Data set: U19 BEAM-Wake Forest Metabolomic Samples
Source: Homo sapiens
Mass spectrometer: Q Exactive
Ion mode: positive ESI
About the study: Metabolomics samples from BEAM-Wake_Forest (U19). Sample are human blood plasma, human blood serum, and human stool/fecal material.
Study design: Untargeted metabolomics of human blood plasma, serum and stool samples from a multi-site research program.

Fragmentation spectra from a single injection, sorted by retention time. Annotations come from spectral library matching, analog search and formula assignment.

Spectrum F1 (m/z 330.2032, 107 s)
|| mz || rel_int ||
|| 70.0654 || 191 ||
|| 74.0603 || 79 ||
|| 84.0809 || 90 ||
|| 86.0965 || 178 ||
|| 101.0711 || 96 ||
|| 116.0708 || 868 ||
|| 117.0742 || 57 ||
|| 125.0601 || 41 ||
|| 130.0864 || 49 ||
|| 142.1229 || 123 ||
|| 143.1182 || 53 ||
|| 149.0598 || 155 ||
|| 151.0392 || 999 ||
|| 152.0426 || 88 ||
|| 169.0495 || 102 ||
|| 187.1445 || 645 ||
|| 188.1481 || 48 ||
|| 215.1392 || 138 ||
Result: Likely formula C15H27N3O5 ([M+H]+, ion C15H28N3O5+).
Assigned peaks: m/z 70.0654 C4H8N+; m/z 74.0603 C3H8NO+; m/z 84.0809 C5H10N+; m/z 86.0965 C5H12N+; m/z 101.0711 C4H9N2O+; m/z 116.0708 C5H10NO2+; m/z 125.0601 C7H9O2+; m/z 130.0864 C6H12NO2+; m/z 142.1229 C8H16NO+; m/z 143.1182 C7H15N2O+; m/z 149.0598 C9H9O2+; m/z 151.0392 C8H7O3+; m/z 169.0495 C8H9O4+; m/z 187.1445 C9H19N2O2+; m/z 215.1392 C10H19N2O3+

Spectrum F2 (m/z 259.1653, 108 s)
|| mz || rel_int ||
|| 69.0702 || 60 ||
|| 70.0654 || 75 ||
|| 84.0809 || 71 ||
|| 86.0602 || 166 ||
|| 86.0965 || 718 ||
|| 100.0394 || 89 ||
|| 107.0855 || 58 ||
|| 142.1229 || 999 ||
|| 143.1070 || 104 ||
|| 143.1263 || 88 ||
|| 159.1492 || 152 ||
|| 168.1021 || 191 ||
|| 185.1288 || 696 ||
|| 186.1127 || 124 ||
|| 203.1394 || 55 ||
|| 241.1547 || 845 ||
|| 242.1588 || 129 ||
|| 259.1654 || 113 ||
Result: Likely formula C12H22N2O4 ([M+H]+, ion C12H23N2O4+).
Possible structures for C12H22N2O4 [M+H]+ (probability): CCC(=O)NCCCCCNC(=O)CCC(=O)O (in silico), p=19%; something else, p=81%
Assigned peaks: m/z 69.0702 C5H9+; m/z 70.0654 C4H8N+; m/z 84.0809 C5H10N+; m/z 86.0602 C4H8NO+; m/z 86.0965 C5H12N+; m/z 100.0394 C4H6NO2+; m/z 107.0855 C8H11+; m/z 142.1229 C8H16NO+; m/z 143.1070 C8H15O2+; m/z 159.1492 C8H19N2O+; m/z 168.1021 C9H14NO2+ (loss of C3H9NO2); m/z 185.1288 C9H17N2O2+ (loss of C3H6O2); m/z 186.1127 C9H16NO3+ (loss of C3H7NO); m/z 203.1394 C9H19N2O3+ (loss of C3H4O); m/z 241.1547 C12H21N2O3+ (loss of H2O); m/z 259.1654 C12H23N2O4+ precursor

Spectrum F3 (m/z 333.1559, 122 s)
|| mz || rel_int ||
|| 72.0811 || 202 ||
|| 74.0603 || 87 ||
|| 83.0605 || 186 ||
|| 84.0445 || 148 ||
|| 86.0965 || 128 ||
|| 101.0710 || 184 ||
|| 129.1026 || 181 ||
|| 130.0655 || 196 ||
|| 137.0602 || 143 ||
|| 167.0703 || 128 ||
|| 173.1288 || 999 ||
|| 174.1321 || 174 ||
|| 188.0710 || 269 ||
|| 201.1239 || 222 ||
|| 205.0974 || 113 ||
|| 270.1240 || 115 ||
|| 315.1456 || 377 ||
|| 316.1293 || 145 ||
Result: Likely formula C16H20N4O4 ([M+H]+, ion C16H21N4O4+).
Possible structures for C16H20N4O4 [M+H]+ (probability): Glutaminyl-tryptophan, NC(=O)CCC(N)C(=O)NC(Cc1c[nH]c2ccccc12)C(=O)O, p=48%; NC(=O)C(N)CCC(=O)NC(Cc1c[nH]c2ccccc12)C(=O)O, p=8%; something else, p=44%
Assigned peaks: m/z 72.0811 C4H10N+; m/z 74.0603 C3H8NO+; m/z 83.0605 C4H7N2+; m/z 84.0445 C4H6NO+; m/z 86.0965 C5H12N+; m/z 101.0710 C4H9N2O+; m/z 129.1026 C6H13N2O+; m/z 130.0655 C9H8N+; m/z 137.0602 C8H9O2+; m/z 167.0703 C9H11O3+; m/z 173.1288 C8H17N2O2+; m/z 188.0710 C11H10NO2+; m/z 201.1239 C9H17N2O3+; m/z 205.0974 C11H13N2O2+; m/z 270.1240 C15H16N3O2+ (loss of CH5NO2); m/z 315.1456 C16H19N4O3+ (loss of H2O); m/z 316.1293 C16H18N3O4+ (loss of NH3)

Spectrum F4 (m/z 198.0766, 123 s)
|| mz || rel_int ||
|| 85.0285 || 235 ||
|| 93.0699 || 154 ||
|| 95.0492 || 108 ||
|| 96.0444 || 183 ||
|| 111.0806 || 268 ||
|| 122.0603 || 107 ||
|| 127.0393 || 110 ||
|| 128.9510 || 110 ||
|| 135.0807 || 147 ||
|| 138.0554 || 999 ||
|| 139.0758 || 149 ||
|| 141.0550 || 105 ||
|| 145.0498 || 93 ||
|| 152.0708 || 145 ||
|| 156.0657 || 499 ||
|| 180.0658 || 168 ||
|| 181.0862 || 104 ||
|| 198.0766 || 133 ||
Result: The ion is C9H12NO4+.
Assigned peaks: m/z 85.0285 C4H5O2+; m/z 93.0699 C7H9+; m/z 95.0492 C6H7O+; m/z 96.0444 C5H6NO+; m/z 111.0806 C7H11O+ (loss of C2HNO3); m/z 122.0603 C7H8NO+ (loss of C2H4O3); m/z 127.0393 C6H7O3+ (loss of C3H5NO); m/z 138.0554 C7H8NO2+ (loss of C2H4O2); m/z 139.0758 C8H11O2+ (loss of CHNO2); m/z 141.0550 C7H9O3+ (loss of C2H3NO); m/z 145.0498 C6H9O4+ (loss of C3H3N); m/z 152.0708 C8H10NO2+ (loss of CH2O2); m/z 156.0657 C7H10NO3+ (loss of C2H2O); m/z 180.0658 C9H10NO3+ (loss of H2O); m/z 198.0766 C9H12NO4+ precursor

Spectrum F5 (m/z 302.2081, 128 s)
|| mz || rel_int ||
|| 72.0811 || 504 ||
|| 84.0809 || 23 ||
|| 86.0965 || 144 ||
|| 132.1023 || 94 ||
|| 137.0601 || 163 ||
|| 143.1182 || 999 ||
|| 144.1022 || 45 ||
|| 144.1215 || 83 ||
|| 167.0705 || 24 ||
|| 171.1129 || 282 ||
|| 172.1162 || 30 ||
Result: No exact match. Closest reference: H-Leu-Ile-OH, CCC(C)C(NC(=O)C(N)CC(C)C)C(=O)O ([M+H]+ 245.1860), shifted by +57.0215 (+C2H3NO). Likely C14H27N3O4, observed as [M+H]+. The link is tentative.
Assigned peaks: m/z 72.0811 C4H10N+; m/z 84.0809 C5H10N+; m/z 86.0965 C5H12N+; m/z 132.1023 C6H14NO2+; m/z 143.1182 C7H15N2O+

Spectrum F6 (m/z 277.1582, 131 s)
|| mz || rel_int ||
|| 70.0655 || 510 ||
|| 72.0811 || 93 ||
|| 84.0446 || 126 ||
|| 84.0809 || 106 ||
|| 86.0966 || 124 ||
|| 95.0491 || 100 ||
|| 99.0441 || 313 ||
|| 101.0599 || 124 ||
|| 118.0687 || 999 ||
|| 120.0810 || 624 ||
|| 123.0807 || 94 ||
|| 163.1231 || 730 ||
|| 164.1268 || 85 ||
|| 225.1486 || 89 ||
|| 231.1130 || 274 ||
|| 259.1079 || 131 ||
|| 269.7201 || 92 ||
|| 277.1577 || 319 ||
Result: Likely formula C12H24N2O3S ([M+H]+, ion C12H25N2O3S+).
Assigned peaks: m/z 70.0655 C4H8N+; m/z 72.0811 C4H10N+; m/z 84.0446 C4H6NO+; m/z 84.0809 C5H10N+; m/z 86.0966 C5H12N+; m/z 95.0491 C6H7O+; m/z 99.0441 C5H7O2+; m/z 101.0599 C5H9O2+; m/z 118.0687 C5H12NS+; m/z 120.0810 C8H10N+; m/z 123.0807 C8H11O+; m/z 163.1231 C10H15N2+; m/z 277.1577 C12H25N2O3S+ precursor

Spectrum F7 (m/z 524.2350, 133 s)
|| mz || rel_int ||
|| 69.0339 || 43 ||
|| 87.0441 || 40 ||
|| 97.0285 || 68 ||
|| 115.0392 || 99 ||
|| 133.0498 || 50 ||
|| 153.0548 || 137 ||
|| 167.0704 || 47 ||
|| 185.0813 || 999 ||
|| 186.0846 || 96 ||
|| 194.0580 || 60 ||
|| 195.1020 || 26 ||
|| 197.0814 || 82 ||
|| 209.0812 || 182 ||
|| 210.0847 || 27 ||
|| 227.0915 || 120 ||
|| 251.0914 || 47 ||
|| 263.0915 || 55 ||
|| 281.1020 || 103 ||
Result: Likely formula C22H34O13 ([M+NH4]+, ion C22H38NO13+).
Assigned peaks: m/z 69.0339 C4H5O+; m/z 87.0441 C4H7O2+; m/z 97.0285 C5H5O2+; m/z 115.0392 C5H7O3+; m/z 133.0498 C5H9O4+; m/z 153.0548 C8H9O3+; m/z 167.0704 C9H11O3+; m/z 185.0813 C9H13O4+; m/z 197.0814 C10H13O4+; m/z 209.0812 C11H13O4+; m/z 227.0915 C11H15O5+; m/z 251.0914 C13H15O5+; m/z 263.0915 C14H15O5+; m/z 281.1020 C14H17O6+

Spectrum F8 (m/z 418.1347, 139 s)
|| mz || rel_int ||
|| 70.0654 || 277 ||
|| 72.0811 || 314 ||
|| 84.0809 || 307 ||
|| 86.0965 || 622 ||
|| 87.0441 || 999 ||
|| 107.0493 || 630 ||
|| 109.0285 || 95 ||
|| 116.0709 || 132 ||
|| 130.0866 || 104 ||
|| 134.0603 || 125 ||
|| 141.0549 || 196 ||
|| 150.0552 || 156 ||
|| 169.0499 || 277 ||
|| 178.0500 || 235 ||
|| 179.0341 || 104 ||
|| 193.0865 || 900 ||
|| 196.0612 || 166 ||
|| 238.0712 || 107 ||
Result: Best ion formula, uncertain: C17H24NO11+.
Assigned peaks: m/z 70.0654 C4H8N+; m/z 72.0811 C4H10N+; m/z 84.0809 C5H10N+; m/z 86.0965 C5H12N+; m/z 87.0441 C4H7O2+; m/z 107.0493 C7H7O+; m/z 109.0285 C6H5O2+; m/z 116.0709 C5H10NO2+; m/z 130.0866 C6H12NO2+; m/z 134.0603 C8H8NO+; m/z 141.0549 C7H9O3+; m/z 150.0552 C8H8NO2+; m/z 169.0499 C8H9O4+; m/z 178.0500 C9H8NO3+; m/z 179.0341 C9H7O4+; m/z 193.0865 C11H13O3+; m/z 196.0612 C9H10NO4+; m/z 238.0712 C11H12NO5+

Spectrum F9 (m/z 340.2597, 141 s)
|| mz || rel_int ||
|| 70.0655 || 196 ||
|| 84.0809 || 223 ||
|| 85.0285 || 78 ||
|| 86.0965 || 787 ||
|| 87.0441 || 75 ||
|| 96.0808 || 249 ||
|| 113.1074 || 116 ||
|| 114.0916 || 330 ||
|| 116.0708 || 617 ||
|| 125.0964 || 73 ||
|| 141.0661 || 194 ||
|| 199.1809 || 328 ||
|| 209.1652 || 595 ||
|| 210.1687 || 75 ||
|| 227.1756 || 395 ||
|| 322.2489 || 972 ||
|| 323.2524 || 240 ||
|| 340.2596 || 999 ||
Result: Best ion formula, uncertain: C18H34N3O3+.
Possible structures for C18H33N3O3 [M+H]+ (probability): O=C1CCCCCNC(=O)CCCCCNC(=O)CCCCCN1, p=38%; something else, p=62%
Assigned peaks: m/z 70.0655 C4H8N+; m/z 84.0809 C5H10N+; m/z 85.0285 C4H5O2+; m/z 86.0965 C5H12N+; m/z 87.0441 C4H7O2+; m/z 96.0808 C6H10N+; m/z 113.1074 C6H13N2+; m/z 114.0916 C6H12NO+; m/z 116.0708 C5H10NO2+; m/z 125.0964 C8H13O+; m/z 141.0661 C6H9N2O2+; m/z 199.1809 C11H23N2O+; m/z 209.1652 C12H21N2O+; m/z 227.1756 C12H23N2O2+; m/z 322.2489 C18H32N3O2+ (loss of H2O); m/z 340.2596 C18H34N3O3+ precursor

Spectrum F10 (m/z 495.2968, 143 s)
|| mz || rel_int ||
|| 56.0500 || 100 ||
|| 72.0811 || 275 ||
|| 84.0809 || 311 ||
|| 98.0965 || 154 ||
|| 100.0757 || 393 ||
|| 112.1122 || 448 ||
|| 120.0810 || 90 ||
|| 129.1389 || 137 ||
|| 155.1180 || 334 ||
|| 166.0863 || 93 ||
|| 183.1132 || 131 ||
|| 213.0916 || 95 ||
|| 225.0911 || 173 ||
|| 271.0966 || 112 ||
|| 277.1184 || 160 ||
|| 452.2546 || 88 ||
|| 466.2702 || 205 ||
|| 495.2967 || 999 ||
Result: Likely formula C28H38N4O4 ([M+H]+, ion C28H39N4O4+).
Possible structures for C28H38N4O4 [M+H]+ (probability): O=C1CC2NCCCNCCCCN(CCCN1)C(=O)CCc1ccc(O)c(c1)Oc1ccc2cc1 (in silico), p=17%; O=C1CC2NCCCNCCCCN(CCCN1)C(=O)C(Cc1ccc(O)cc1)c1cc2ccc1O (in silico), p=3%; something else, p=80%
Assigned peaks: m/z 56.0500 C3H6N+; m/z 72.0811 C4H10N+; m/z 84.0809 C5H10N+; m/z 98.0965 C6H12N+; m/z 100.0757 C5H10NO+; m/z 112.1122 C7H14N+; m/z 120.0810 C8H10N+; m/z 129.1389 C7H17N2+; m/z 155.1180 C8H15N2O+; m/z 166.0863 C9H12NO2+; m/z 183.1132 C9H15N2O2+; m/z 213.0916 C14H13O2+; m/z 225.0911 C15H13O2+; m/z 271.0966 C16H15O4+; m/z 277.1184 C14H17N2O4+; m/z 452.2546 C26H34N3O4+ (loss of C2H5N); m/z 466.2702 C27H36N3O4+ (loss of CH3N); m/z 495.2967 C28H39N4O4+ precursor

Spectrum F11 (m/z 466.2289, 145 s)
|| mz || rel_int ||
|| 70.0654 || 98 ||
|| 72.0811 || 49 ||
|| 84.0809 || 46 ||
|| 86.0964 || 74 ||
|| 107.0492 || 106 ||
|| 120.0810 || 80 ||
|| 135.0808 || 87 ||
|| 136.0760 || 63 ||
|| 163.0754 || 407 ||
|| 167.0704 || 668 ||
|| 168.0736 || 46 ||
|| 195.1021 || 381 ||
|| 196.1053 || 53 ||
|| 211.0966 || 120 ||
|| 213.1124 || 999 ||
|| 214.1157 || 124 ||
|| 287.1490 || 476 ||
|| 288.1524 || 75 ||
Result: Likely formula C20H32O11 ([M+NH4]+, ion C20H36NO11+).
Possible structures for C20H32O11 [M+NH4]+ (probability): COc1cc(CCCO)cc(OC)c1OC(CO)COC1OC(CO)C(O)C(O)C1O (in silico), p=14%; COc1cc(OC(CO)COC2OC(CO)C(O)C(O)C2O)c(OC)cc1CCCO, p=6%; something else, p=80%
Assigned peaks: m/z 107.0492 C7H7O+; m/z 135.0808 C9H11O+; m/z 163.0754 C10H11O2+; m/z 167.0704 C9H11O3+; m/z 195.1021 C11H15O3+; m/z 211.0966 C11H15O4+; m/z 213.1124 C11H17O4+; m/z 287.1490 C14H23O6+

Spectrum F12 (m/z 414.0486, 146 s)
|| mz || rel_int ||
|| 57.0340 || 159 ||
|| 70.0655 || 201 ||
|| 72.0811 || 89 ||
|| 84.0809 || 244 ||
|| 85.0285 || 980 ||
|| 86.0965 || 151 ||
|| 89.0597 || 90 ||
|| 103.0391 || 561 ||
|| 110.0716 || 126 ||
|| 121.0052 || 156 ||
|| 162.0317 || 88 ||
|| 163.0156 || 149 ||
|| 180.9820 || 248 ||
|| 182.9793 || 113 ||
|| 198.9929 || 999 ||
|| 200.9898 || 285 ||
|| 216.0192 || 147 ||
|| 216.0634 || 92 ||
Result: The ion is C12H23Cl3NO8+. Likely class: Organooxygen compounds.
Assigned peaks: m/z 57.0340 C3H5O+; m/z 85.0285 C4H5O2+; m/z 89.0597 C4H9O2+; m/z 103.0391 C4H7O3+; m/z 121.0052 C4H6ClO2+; m/z 162.0317 C6H9ClNO2+; m/z 163.0156 C6H8ClO3+; m/z 180.9820 C6H7Cl2O2+; m/z 198.9929 C6H9Cl2O3+; m/z 216.0192 C6H12Cl2NO3+; m/z 216.0634 C6H15ClNO5+

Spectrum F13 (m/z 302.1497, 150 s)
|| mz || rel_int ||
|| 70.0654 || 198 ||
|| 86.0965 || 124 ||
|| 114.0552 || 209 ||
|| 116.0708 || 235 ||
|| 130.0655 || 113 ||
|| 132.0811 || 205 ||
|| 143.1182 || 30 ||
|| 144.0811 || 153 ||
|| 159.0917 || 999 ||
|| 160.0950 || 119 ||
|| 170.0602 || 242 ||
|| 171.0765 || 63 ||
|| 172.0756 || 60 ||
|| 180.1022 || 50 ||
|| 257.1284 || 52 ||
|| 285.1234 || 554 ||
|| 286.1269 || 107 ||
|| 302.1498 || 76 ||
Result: Formula C16H19N3O3, ion [M+H]+. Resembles trp-pro (O=C(C(N)Cc1c[nH]c2ccccc12)N1CCCC1C(=O)O) but not peak for peak; possibly an isomer.
Assigned peaks: m/z 132.0811 C9H10N+; m/z 144.0811 C10H10N+; m/z 159.0917 C10H11N2+; m/z 170.0602 C11H8NO+; m/z 257.1284 C15H17N2O2+ (loss of CH3NO); m/z 285.1234 C16H17N2O3+ (loss of NH3); m/z 302.1498 C16H20N3O3+ precursor

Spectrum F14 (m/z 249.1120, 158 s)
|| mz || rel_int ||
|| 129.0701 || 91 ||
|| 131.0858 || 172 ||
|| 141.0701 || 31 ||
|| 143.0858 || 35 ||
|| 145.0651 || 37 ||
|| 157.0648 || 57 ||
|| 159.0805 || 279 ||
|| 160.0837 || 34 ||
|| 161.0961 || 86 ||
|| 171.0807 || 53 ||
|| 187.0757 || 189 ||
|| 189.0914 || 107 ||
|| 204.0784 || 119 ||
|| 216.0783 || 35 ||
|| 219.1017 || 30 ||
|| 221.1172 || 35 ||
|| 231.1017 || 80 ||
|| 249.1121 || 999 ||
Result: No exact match. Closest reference: 1-[3-hydroxy-2-(2-hydroxypropan-2-yl)-2,3-dihydro-1-benzofuran-5-yl]ethanone, CC(=O)c1ccc2c(c1)C(O)C(C(C)(C)O)O2 ([M+H-H2O]+ 219.1016), shifted by +30.0106 (+CH2O). Ion formula C14H17O4+. The scaffold is a hypothesis.
Assigned peaks: m/z 129.0701 C10H9+; m/z 131.0858 C10H11+; m/z 141.0701 C11H9+; m/z 145.0651 C10H9O+; m/z 157.0648 C11H9O+ (loss of C3H8O3); m/z 159.0805 C11H11O+ (loss of C3H6O3); m/z 161.0961 C11H13O+ (loss of C3H4O3); m/z 171.0807 C12H11O+ (loss of C2H6O3); m/z 187.0757 C12H11O2+ (loss of C2H6O2); m/z 189.0914 C12H13O2+ (loss of C2H4O2); m/z 204.0784 C12H12O3+•; m/z 216.0783 C13H12O3+•; m/z 219.1017 C13H15O3+ (loss of CH2O); m/z 231.1017 C14H15O3+ (loss of H2O); m/z 249.1121 C14H17O4+ precursor

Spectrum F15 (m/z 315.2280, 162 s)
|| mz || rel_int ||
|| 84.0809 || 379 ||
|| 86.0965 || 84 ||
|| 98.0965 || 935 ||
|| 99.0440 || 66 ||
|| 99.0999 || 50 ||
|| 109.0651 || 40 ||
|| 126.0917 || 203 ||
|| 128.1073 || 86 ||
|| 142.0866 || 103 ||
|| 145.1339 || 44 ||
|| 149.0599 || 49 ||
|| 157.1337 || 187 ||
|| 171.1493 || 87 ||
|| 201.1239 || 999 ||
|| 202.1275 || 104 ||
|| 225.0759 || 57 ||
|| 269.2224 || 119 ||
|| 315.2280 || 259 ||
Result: Best ion formula, uncertain: C16H31N2O4+.
Assigned peaks: m/z 84.0809 C5H10N+; m/z 86.0965 C5H12N+; m/z 98.0965 C6H12N+; m/z 99.0440 C5H7O2+; m/z 109.0651 C7H9O+; m/z 126.0917 C7H12NO+; m/z 128.1073 C7H14NO+; m/z 142.0866 C7H12NO2+; m/z 145.1339 C7H17N2O+; m/z 149.0599 C9H9O2+; m/z 157.1337 C8H17N2O+; m/z 171.1493 C9H19N2O+; m/z 201.1239 C9H17N2O3+; m/z 269.2224 C15H29N2O2+ (loss of CH2O2); m/z 315.2280 C16H31N2O4+ precursor

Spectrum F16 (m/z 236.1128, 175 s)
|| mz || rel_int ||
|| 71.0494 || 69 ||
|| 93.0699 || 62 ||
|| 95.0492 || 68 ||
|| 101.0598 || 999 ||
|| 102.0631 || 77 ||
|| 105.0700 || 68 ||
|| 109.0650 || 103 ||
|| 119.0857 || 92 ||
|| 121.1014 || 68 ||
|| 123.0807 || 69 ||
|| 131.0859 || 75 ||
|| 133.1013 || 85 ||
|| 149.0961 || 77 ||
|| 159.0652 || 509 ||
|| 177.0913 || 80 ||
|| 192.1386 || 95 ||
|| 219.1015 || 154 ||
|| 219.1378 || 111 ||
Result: Likely formula C9H14O6 ([M+NH4]+, ion C9H18NO6+).
Possible structures for C9H14O6 [M+NH4]+ (probability): 1,1-diacetyloxypropan-2-yl acetate, CC(=O)OC(C)C(OC(C)=O)OC(C)=O, p=13%; triacetin, CC(=O)OCC(COC(C)=O)OC(C)=O, p=4%; 1-acetyloxypropan-2-yl 2-acetyloxyacetate, CC(=O)OCC(=O)OC(C)COC(C)=O, p=3%; something else, p=80%
Assigned peaks: m/z 71.0494 C4H7O+; m/z 93.0699 C7H9+; m/z 95.0492 C6H7O+; m/z 101.0598 C5H9O2+; m/z 105.0700 C8H9+; m/z 109.0650 C7H9O+; m/z 123.0807 C8H11O+; m/z 159.0652 C7H11O4+ (loss of C2H7NO2)

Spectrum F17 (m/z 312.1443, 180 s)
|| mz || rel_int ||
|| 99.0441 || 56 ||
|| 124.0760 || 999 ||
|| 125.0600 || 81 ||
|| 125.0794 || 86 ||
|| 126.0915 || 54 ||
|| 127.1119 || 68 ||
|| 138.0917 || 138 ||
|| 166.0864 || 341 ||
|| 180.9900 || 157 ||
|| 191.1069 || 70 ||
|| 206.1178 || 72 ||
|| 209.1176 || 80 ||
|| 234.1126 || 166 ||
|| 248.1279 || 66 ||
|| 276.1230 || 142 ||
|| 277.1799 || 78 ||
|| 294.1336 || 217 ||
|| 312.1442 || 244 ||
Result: The ion is C15H22NO6+.
Assigned peaks: m/z 99.0441 C5H7O2+; m/z 124.0760 C7H10NO+; m/z 125.0600 C7H9O2+; m/z 126.0915 C7H12NO+; m/z 127.1119 C8H15O+; m/z 138.0917 C8H12NO+; m/z 166.0864 C9H12NO2+; m/z 191.1069 C12H15O2+; m/z 206.1178 C12H16NO2+; m/z 209.1176 C12H17O3+; m/z 234.1126 C13H16NO3+ (loss of C2H6O3); m/z 248.1279 C14H18NO3+ (loss of CH2O2 + H2O); m/z 276.1230 C15H18NO4+ (loss of 2 H2O); m/z 294.1336 C15H20NO5+ (loss of H2O); m/z 312.1442 C15H22NO6+ precursor

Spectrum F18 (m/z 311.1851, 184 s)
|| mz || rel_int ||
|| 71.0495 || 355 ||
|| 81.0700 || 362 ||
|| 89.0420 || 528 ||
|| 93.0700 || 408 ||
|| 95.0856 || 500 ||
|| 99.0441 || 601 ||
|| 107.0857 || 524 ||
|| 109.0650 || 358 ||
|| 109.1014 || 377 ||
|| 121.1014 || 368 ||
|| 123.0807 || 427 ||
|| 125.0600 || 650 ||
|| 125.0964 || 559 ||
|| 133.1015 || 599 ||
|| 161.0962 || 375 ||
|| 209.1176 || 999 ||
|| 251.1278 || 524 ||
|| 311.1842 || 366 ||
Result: The ion is C17H27O5+.
Assigned peaks: m/z 71.0495 C4H7O+; m/z 81.0700 C6H9+; m/z 93.0700 C7H9+; m/z 95.0856 C7H11+; m/z 99.0441 C5H7O2+; m/z 107.0857 C8H11+; m/z 109.0650 C7H9O+; m/z 109.1014 C8H13+; m/z 121.1014 C9H13+; m/z 123.0807 C8H11O+; m/z 125.0600 C7H9O2+; m/z 125.0964 C8H13O+; m/z 133.1015 C10H13+; m/z 161.0962 C11H13O+; m/z 209.1176 C12H17O3+; m/z 251.1278 C14H19O4+ (loss of C3H8O); m/z 311.1842 C17H27O5+ precursor

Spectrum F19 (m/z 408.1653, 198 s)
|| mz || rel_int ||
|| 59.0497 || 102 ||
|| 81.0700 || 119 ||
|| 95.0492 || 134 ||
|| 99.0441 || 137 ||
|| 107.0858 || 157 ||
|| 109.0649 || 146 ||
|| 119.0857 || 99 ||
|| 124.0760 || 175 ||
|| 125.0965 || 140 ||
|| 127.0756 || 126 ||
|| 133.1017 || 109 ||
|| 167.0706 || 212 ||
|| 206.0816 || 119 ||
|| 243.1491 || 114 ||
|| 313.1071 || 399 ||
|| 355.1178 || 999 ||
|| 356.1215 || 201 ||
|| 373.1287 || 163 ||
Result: Likely formula C20H22O8 ([M+NH4]+, ion C20H26NO8+).
Assigned peaks: m/z 59.0497 C3H7O+; m/z 81.0700 C6H9+; m/z 95.0492 C6H7O+; m/z 99.0441 C5H7O2+; m/z 107.0858 C8H11+; m/z 109.0649 C7H9O+; m/z 119.0857 C9H11+; m/z 125.0965 C8H13O+; m/z 127.0756 C7H11O2+; m/z 133.1017 C10H13+; m/z 167.0706 C9H11O3+; m/z 206.0816 C11H12NO3+; m/z 313.1071 C18H17O5+ (loss of C2H9NO3); m/z 355.1178 C20H19O6+ (loss of 2 H2O + NH3); m/z 373.1287 C20H21O7+ (loss of H2O + NH3)

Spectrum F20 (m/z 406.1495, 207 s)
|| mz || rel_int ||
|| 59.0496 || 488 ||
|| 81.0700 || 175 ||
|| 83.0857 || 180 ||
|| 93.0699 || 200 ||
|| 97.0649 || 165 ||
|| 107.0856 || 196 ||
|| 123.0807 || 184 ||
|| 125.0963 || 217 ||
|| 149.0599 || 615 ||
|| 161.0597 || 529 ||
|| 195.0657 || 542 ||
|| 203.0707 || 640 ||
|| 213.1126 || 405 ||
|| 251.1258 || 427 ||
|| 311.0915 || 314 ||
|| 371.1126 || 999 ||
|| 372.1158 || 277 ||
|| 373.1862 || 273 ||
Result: The ion is C20H24NO8+.
Assigned peaks: m/z 59.0496 C3H7O+; m/z 81.0700 C6H9+; m/z 83.0857 C6H11+; m/z 93.0699 C7H9+; m/z 97.0649 C6H9O+; m/z 107.0856 C8H11+; m/z 123.0807 C8H11O+; m/z 125.0963 C8H13O+; m/z 149.0599 C9H9O2+; m/z 161.0597 C10H9O2+; m/z 195.0657 C10H11O4+; m/z 203.0707 C12H11O3+; m/z 213.1126 C11H17O4+; m/z 311.0915 C18H15O5+ (loss of C2H9NO3); m/z 371.1126 C20H19O7+ (loss of H2O + NH3)

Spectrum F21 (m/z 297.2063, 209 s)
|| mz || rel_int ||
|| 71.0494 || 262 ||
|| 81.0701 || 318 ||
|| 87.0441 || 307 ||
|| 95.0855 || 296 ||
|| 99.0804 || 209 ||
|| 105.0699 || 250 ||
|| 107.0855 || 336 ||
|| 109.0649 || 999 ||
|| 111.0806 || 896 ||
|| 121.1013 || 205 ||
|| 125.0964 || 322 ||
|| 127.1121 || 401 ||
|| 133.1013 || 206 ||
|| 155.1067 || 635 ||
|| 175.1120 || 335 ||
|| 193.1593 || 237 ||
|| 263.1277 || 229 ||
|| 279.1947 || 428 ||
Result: Best ion formula, uncertain: C17H29O4+.
Assigned peaks: m/z 71.0494 C4H7O+; m/z 81.0701 C6H9+; m/z 87.0441 C4H7O2+; m/z 95.0855 C7H11+; m/z 99.0804 C6H11O+; m/z 105.0699 C8H9+; m/z 107.0855 C8H11+; m/z 109.0649 C7H9O+; m/z 111.0806 C7H11O+; m/z 121.1013 C9H13+; m/z 125.0964 C8H13O+; m/z 127.1121 C8H15O+; m/z 133.1013 C10H13+; m/z 155.1067 C9H15O2+; m/z 193.1593 C13H21O+

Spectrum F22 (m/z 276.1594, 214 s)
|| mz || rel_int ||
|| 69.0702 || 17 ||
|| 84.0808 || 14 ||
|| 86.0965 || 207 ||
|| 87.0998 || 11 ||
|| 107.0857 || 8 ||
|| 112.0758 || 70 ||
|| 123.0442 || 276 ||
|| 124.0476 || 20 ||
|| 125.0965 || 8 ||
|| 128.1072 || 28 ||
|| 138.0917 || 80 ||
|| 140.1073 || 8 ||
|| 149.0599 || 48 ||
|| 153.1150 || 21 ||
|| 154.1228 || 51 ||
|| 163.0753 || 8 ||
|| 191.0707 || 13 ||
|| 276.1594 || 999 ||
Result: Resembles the [M+H]+ spectrum of Piperanine (O=C(C=CCCc1ccc2c(c1)OCO2)N1CCCCC1, m/z 288.1594); the precursor differs by -C. That gives C16H21NO3 ([M+H]+). Treat the relationship as a lead only.
Assigned peaks: m/z 69.0702 C5H9+; m/z 84.0808 C5H10N+; m/z 86.0965 C5H12N+; m/z 112.0758 C6H10NO+; m/z 123.0442 C7H7O2+; m/z 128.1072 C7H14NO+; m/z 138.0917 C8H12NO+; m/z 140.1073 C8H14NO+; m/z 149.0599 C9H9O2+; m/z 154.1228 C9H16NO+; m/z 163.0753 C10H11O2+; m/z 191.0707 C11H11O3+ (loss of C5H11N); m/z 276.1594 C16H22NO3+ precursor

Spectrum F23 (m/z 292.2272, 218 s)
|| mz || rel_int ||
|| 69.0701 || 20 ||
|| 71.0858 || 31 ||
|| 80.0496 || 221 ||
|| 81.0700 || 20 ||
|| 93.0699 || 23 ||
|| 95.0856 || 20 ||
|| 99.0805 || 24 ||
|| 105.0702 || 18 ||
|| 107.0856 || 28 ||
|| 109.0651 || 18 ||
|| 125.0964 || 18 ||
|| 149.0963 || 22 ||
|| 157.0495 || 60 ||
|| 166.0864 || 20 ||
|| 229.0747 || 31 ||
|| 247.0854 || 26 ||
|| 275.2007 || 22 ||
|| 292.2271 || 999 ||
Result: The ion is C18H30NO2+.
Assigned peaks: m/z 69.0701 C5H9+; m/z 71.0858 C5H11+; m/z 80.0496 C5H6N+; m/z 81.0700 C6H9+; m/z 93.0699 C7H9+; m/z 95.0856 C7H11+; m/z 99.0805 C6H11O+; m/z 105.0702 C8H9+; m/z 107.0856 C8H11+; m/z 109.0651 C7H9O+; m/z 125.0964 C8H13O+; m/z 149.0963 C10H13O+; m/z 166.0864 C9H12NO2+; m/z 275.2007 C18H27O2+ (loss of NH3); m/z 292.2271 C18H30NO2+ precursor

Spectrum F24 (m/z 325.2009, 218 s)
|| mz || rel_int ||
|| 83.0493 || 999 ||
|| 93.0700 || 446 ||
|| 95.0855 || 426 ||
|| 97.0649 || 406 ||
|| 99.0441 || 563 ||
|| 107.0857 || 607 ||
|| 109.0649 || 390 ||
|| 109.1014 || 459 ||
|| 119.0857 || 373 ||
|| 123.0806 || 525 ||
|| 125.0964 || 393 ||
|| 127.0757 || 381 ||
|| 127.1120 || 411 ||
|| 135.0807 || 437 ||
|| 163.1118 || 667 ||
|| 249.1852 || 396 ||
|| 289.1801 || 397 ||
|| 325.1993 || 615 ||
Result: Not annotated.

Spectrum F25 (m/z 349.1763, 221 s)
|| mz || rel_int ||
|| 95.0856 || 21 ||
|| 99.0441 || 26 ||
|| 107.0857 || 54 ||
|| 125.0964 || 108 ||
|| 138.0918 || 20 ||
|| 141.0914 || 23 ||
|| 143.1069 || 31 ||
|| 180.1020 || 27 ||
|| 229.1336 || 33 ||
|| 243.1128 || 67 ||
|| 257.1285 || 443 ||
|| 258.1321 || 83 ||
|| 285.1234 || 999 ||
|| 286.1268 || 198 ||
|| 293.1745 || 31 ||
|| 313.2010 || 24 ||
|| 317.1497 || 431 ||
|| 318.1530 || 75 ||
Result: Likely formula C18H24N2O5 ([M+H]+, ion C18H25N2O5+).
Assigned peaks: m/z 107.0857 C8H11+; m/z 125.0964 C8H13O+; m/z 243.1128 C14H15N2O2+; m/z 257.1285 C15H17N2O2+ (loss of C3H8O3); m/z 285.1234 C16H17N2O3+ (loss of C2H8O2); m/z 317.1497 C17H21N2O4+ (loss of CH4O)

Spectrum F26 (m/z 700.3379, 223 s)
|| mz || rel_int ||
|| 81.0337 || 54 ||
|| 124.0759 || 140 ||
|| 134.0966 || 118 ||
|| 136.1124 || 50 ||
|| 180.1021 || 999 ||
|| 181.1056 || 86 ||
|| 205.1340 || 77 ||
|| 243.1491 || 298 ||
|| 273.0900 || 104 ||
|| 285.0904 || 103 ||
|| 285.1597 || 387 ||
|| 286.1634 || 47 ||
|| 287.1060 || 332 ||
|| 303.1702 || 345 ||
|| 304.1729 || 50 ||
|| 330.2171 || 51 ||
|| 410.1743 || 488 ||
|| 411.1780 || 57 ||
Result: Likely formula C35H49N5O8S ([M+H]+, ion C35H50N5O8S+).
Possible structures for C35H49N5O8S [M+H]+ (probability): CCC1=C(C)C(Cc2[nH]c(Cc3[nH]c(CC4NC(=O)C(C)=C4CC)c(C)c3CCC(=O)O)c(CCC(=O)NCCS(=O)(=O)O)c2C)NC1=O (in silico), p=6%; CCC1=C(C)C(Cc2[nH]c(Cc3[nH]c(CC4NC(=O)C(C)=C4CC)c(C)c3CCC(=O)NCCS(=O)(=O)O)c(CCC(=O)O)c2C)NC1=O (in silico), p=5%; something else, p=89%
Assigned peaks: m/z 81.0337 C5H5O+; m/z 124.0759 C7H10NO+; m/z 134.0966 C9H12N+; m/z 136.1124 C9H14N+; m/z 180.1021 C10H14NO2+; m/z 205.1340 C12H17N2O+; m/z 243.1491 C15H19N2O+; m/z 303.1702 C17H23N2O3+; m/z 330.2171 C19H28N3O2+; m/z 410.1743 C19H28N3O5S+

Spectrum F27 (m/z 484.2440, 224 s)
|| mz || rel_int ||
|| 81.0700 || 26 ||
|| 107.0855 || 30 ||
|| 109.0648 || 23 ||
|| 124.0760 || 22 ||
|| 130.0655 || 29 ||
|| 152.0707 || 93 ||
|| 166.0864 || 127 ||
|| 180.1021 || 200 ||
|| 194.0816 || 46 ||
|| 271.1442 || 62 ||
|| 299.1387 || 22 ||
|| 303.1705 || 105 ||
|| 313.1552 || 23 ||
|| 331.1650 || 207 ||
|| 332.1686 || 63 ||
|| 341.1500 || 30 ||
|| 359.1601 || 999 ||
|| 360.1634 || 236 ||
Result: Likely formula C26H33N3O6 ([M+H]+, ion C26H34N3O6+).
Assigned peaks: m/z 152.0707 C8H10NO2+; m/z 166.0864 C9H12NO2+; m/z 180.1021 C10H14NO2+; m/z 194.0816 C10H12NO3+; m/z 271.1442 C16H19N2O2+; m/z 303.1705 C17H23N2O3+; m/z 331.1650 C18H23N2O4+; m/z 359.1601 C19H23N2O5+

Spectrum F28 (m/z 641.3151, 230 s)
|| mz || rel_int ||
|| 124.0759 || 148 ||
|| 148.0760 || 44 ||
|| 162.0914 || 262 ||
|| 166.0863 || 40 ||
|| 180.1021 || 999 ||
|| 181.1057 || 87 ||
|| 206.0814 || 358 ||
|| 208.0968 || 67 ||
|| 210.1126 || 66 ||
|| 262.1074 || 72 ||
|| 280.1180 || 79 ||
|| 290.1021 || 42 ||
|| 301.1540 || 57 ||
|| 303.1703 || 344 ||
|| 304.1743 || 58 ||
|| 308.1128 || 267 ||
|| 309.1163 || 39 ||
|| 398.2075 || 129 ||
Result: Not annotated.

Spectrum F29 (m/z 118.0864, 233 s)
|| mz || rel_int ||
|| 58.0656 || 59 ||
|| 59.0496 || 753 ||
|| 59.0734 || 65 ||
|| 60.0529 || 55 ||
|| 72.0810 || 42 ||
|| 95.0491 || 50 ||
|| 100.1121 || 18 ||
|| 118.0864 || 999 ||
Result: The ion is C5H12NO2+.
Assigned peaks: m/z 58.0656 C3H8N+ (loss of C2H4O2); m/z 59.0496 C3H7O+ (loss of C2H5NO); m/z 72.0810 C4H10N+ (loss of CH2O2); m/z 118.0864 C5H12NO2+ precursor
